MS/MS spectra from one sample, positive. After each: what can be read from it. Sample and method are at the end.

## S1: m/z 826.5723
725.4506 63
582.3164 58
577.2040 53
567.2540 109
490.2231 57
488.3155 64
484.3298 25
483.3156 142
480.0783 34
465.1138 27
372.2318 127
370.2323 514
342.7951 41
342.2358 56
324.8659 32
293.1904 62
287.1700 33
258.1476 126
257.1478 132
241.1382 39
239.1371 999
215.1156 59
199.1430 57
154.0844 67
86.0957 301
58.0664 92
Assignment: Unassigned. Retention time: 275 s.

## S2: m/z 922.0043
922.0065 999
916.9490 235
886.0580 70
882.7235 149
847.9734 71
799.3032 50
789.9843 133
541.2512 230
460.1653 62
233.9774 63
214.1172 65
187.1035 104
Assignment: No annotation. Retention time: 310 s.

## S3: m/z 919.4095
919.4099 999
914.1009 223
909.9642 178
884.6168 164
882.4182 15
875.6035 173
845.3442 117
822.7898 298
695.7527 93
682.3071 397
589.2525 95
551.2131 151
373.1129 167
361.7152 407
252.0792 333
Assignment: Unknown. Retention time: 279 s.

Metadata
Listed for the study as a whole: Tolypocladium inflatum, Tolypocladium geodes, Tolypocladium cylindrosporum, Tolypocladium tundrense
Instrument: 6545 Q-TOF LC/MS
Preparation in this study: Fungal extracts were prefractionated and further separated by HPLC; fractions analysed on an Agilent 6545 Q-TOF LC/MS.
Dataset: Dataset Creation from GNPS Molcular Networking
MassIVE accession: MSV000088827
